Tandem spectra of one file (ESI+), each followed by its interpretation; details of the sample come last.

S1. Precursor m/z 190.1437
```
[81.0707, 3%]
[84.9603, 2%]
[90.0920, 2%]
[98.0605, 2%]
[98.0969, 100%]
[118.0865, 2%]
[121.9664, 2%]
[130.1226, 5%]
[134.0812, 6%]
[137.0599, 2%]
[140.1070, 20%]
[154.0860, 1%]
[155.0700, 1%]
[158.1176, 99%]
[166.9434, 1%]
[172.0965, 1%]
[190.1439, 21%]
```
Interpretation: The ion is C9H20NO3+. Class: Carboxylic acids and derivatives. (p = 0.99). Retention time: 1.0 min.
Fragment ions: 98.0969 C6H12N+ (loss of C3H8O3); 130.1226 C7H16NO+ (loss of C2H4O2); 134.0812 C5H12NO3+ (loss of C4H8); 140.1070 C8H14NO+ (loss of CH6O2); 158.1176 C8H16NO2+ (loss of CH4O); 190.1439 precursor

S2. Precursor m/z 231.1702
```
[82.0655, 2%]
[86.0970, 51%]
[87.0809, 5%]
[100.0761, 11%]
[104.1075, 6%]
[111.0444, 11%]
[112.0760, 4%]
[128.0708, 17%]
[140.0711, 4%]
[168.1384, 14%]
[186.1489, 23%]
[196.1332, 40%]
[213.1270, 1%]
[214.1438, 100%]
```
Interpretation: Likely formula C11H22N2O3 ([M+H]+, ion C11H23N2O3+). Class: Fatty Acyls. (p = 0.73). Retention time: 2.2 min.
Possible structures for C11H22N2O3 [M+H]+ (probability): NC(=O)CCCCC(=O)NCCCCCO (in silico): 0.14; none of these: 0.86
Fragment ions: 86.0970 C5H12N+ (loss of C6H11NO3); 87.0809 C5H11O+ (loss of C6H12N2O2); 100.0761 C5H10NO+ (loss of C6H13NO2); 104.1075 C5H14NO+ (loss of C6H9NO2); 111.0444 C6H7O2+ (loss of C5H16N2O); 128.0708 C6H10NO2+ (loss of C5H13NO); 168.1384 C10H18NO+ (loss of CH5NO2); 186.1489 C10H20NO2+ (loss of CH3NO); 196.1332 C11H18NO2+ (loss of H2O + NH3); 214.1438 C11H20NO3+ (loss of NH3)

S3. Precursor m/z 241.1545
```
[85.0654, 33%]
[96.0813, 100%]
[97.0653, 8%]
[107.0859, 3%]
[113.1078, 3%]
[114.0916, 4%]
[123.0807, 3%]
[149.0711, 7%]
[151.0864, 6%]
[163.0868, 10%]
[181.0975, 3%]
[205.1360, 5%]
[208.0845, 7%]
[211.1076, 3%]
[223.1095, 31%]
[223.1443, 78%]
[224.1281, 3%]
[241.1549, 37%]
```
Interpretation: The ion is C12H21N2O3+. (p = 1.00). Retention time: 1.6 min.
Fragment ions: 85.0654 C5H9O+ (loss of C7H12N2O2); 96.0813 C6H10N+ (loss of C6H11NO3); 97.0653 C6H9O+ (loss of C6H12N2O2); 151.0864 C8H11N2O+ (loss of C4H10O2); 163.0868 C9H11N2O+ (loss of C3H10O2); 223.1443 C12H19N2O2+ (loss of H2O); 241.1549 precursor

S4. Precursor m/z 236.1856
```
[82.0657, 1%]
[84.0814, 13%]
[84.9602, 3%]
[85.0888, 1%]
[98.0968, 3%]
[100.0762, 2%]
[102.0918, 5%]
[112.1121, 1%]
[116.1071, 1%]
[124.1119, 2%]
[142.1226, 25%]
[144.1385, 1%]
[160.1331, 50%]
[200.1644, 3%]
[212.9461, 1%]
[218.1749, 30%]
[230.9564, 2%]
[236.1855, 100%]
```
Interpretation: Likely formula C11H25NO4 ([M+H]+, ion C11H26NO4+). Class: Organooxygen compounds. (p = 0.97). Retention time: 0.8 min.
Fragment ions: 84.0814 C5H10N+ (loss of C6H16O4); 98.0968 C6H12N+ (loss of C5H14O4); 102.0918 C5H12NO+ (loss of C6H14O3); 124.1119 C8H14N+ (loss of C3H12O4); 142.1226 C8H16NO+ (loss of C3H10O3); 160.1331 C8H18NO2+ (loss of C3H8O2); 200.1644 C11H22NO2+ (loss of 2 H2O); 218.1749 C11H24NO3+ (loss of H2O); 236.1855 precursor

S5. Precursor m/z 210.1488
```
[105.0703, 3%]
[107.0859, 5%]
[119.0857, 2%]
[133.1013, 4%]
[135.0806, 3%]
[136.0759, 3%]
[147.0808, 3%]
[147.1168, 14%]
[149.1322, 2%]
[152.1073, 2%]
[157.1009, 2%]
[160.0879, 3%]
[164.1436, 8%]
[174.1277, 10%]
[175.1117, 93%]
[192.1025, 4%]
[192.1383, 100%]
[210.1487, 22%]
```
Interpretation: Likely formula C12H19NO2 ([M+H]+, ion C12H20NO2+). (p = 0.84). Retention time: 0.9 min.
Fragment ions: 107.0859 C8H11+ (loss of C4H9NO2); 147.1168 C11H15+ (loss of CH5NO2); 164.1436 C11H18N+ (loss of CH2O2); 174.1277 C12H16N+ (loss of 2 H2O); 175.1117 C12H15O+ (loss of H2O + NH3); 192.1383 C12H18NO+ (loss of H2O); 210.1487 precursor

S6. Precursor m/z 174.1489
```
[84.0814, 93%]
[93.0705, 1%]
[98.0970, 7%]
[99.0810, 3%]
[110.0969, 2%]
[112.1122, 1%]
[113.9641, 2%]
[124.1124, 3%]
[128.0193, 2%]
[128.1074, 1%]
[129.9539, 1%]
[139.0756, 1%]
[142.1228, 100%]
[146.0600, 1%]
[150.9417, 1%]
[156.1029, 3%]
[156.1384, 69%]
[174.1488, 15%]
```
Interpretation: Likely formula C9H19NO2 ([M+H]+, ion C9H20NO2+). (p = 0.74). Retention time: 0.8 min.
Fragment ions: 84.0814 C5H10N+ (loss of C4H10O2); 98.0970 C6H12N+ (loss of C3H8O2); 142.1228 C8H16NO+ (loss of CH4O); 156.1384 C9H18NO+ (loss of H2O); 174.1488 precursor

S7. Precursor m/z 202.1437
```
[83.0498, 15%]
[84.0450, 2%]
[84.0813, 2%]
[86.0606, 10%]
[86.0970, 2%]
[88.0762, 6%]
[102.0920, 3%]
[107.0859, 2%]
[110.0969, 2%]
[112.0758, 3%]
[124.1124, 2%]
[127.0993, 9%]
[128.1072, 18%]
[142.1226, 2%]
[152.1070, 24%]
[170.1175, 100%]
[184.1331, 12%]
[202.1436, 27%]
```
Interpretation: The ion is C10H20NO3+. (p = 0.99). Retention time: 0.9 min.
Fragment ions: 83.0498 C5H7O+ (loss of C5H13NO2); 86.0606 C4H8NO+ (loss of C6H12O2); 88.0762 C4H10NO+ (loss of C6H10O2); 128.1072 C7H14NO+ (loss of C3H6O2); 152.1070 C9H14NO+ (loss of CH6O2); 170.1175 C9H16NO2+ (loss of CH4O); 184.1331 C10H18NO2+ (loss of H2O); 202.1436 precursor

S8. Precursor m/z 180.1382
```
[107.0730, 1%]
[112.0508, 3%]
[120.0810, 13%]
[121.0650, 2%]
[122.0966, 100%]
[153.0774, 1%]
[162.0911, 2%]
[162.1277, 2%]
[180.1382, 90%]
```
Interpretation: The ion is C11H18NO+. (p = 1.00). Retention time: 1.8 min.
Fragment ions: 120.0810 C8H10N+ (loss of C3H8O); 122.0966 C8H12N+ (loss of C3H6O); 180.1382 precursor

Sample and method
Source given for the study: environmental samples
Acquired on: Q Exactive
Study design: Marine sediment was sampled with XAD resin used for in situ extraction of metabolites, and analysed by LC-MS/MS. Runs include sediment extracts, blanks, process controls and a QC.
Preparation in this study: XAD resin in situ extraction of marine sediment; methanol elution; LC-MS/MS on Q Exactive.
Extract: XAD resin in situ extraction
Material: marine sediment
Project: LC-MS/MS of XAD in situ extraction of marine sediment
Tags: XAD resine, Marine sediment, LC-MS/MS
